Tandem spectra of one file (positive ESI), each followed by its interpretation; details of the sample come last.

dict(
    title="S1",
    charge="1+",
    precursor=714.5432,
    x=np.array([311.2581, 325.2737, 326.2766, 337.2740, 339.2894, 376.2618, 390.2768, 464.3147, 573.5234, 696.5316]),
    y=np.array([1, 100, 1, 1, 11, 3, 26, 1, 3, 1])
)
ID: Composition C40H77NO7P+; not identified further. Likely class: Glycerophospholipids. It comes off at 458 s. Energy setting: 23.
Assigned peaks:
- 325.2737 C20H37O3+
- 339.2894 C21H39O3+
- 390.2768 C20H41NO4P+

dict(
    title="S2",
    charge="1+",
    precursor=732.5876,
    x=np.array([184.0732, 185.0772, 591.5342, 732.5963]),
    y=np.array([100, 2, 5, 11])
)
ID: [M+H]+ of PC O-33:1, C41H82NO7P. It comes off at 455 s. Energy setting: 23.
Assigned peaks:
- 184.0732 C5H15NO4P+
- 591.5342 C38H71O4+
- 732.5963 C41H83NO7P+ (precursor)

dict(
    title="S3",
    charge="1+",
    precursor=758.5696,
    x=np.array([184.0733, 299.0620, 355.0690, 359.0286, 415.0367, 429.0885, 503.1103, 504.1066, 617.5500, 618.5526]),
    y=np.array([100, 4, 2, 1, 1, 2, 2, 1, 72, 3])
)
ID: Composition C42H81NO8P+; not identified further. Likely class: Glycerophospholipids. It comes off at 472 s. Energy setting: 23.
Assigned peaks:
- 184.0733 C5H15NO4P+
- 617.5500 C40H73O4+

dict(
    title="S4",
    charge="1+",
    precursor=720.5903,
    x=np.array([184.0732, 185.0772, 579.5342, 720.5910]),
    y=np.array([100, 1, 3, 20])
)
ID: [M+H]+ of PC O-32:0, C40H82NO7P. It comes off at 475 s. Energy setting: 23.
Assigned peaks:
- 184.0732 C5H15NO4P+
- 720.5910 C40H83NO7P+ (precursor)

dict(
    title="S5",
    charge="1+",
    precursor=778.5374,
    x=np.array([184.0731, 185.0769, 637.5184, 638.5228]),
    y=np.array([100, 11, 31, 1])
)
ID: Composition C44H77NO8P+; not identified further. Likely class: Glycerophospholipids. It comes off at 440 s. Energy setting: 23.
Assigned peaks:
- 184.0731 C5H15NO4P+
- 637.5184 C42H69O4+

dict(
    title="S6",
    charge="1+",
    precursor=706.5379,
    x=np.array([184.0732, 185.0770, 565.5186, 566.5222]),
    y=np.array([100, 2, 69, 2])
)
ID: Composition C38H77NO8P+; not identified further. Likely class: Glycerophospholipids. It comes off at 456 s. Energy setting: 23.
Assigned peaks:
- 184.0732 C5H15NO4P+
- 565.5186 C36H69O4+

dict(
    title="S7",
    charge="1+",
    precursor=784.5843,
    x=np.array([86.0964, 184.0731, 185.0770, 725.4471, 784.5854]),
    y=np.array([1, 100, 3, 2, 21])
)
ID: [M+H]+ of PC 36:3, C44H82NO8P. It comes off at 435 s. Energy setting: 23.
Assigned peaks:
- 184.0731 C5H15NO4P+
- 784.5854 C44H83NO8P+ (precursor)

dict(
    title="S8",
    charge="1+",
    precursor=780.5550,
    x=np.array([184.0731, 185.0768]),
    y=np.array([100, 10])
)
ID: Likely formula C44H78NO8P ([M+H]+, ion C44H79NO8P+). Likely class: Glycerophospholipids. It comes off at 470 s. Energy setting: 23.
Assigned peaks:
- 184.0731 C5H15NO4P+

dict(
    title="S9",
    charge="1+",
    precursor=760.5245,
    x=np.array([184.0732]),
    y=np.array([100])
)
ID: Composition C42H76NNaO7P+; not identified further. Likely class: Glycerophospholipids. Another ion of the same compound would help confirm this. It comes off at 462 s. Energy setting: 23.

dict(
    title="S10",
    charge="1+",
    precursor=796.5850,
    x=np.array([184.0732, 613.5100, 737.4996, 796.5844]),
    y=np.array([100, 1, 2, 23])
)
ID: Likely formula C45H82NO8P ([M+H]+, ion C45H83NO8P+). Likely class: Glycerophospholipids. It comes off at 446 s. Energy setting: 23.
Assigned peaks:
- 184.0732 C5H15NO4P+
- 796.5844 C45H83NO8P+ (precursor)

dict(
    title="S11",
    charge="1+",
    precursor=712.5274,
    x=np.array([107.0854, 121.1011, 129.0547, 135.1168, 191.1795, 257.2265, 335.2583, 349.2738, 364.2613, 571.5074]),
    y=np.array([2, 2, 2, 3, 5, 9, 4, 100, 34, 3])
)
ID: Composition C40H75NO7P+; not identified further. Likely class: Glycerophospholipids. It comes off at 449 s. Energy setting: 23.
Assigned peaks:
- 191.1795 C14H23+
- 257.2265 C19H29+
- 335.2583 C21H35O3+
- 349.2738 C22H37O3+
- 364.2613 C18H39NO4P+

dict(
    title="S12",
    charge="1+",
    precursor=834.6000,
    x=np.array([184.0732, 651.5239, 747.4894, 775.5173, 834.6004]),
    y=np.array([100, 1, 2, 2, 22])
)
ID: Likely formula C48H84NO8P ([M+H]+, ion C48H85NO8P+). Likely class: Glycerophospholipids. It comes off at 456 s. Energy setting: 23.
Assigned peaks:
- 184.0732 C5H15NO4P+
- 834.6004 C48H85NO8P+ (precursor)

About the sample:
Source: Homo sapiens
Acquired on: Thermo Orbitrap Exploris 240
Strain: HFF-hTERT fibroblasts
Time: 48 hours post infection
Treatment: mock infection
Material: cultured fibroblast cells
This injection: infection status: Uninfected; sample source: Primary human fibroblast cells (HFF)
Project: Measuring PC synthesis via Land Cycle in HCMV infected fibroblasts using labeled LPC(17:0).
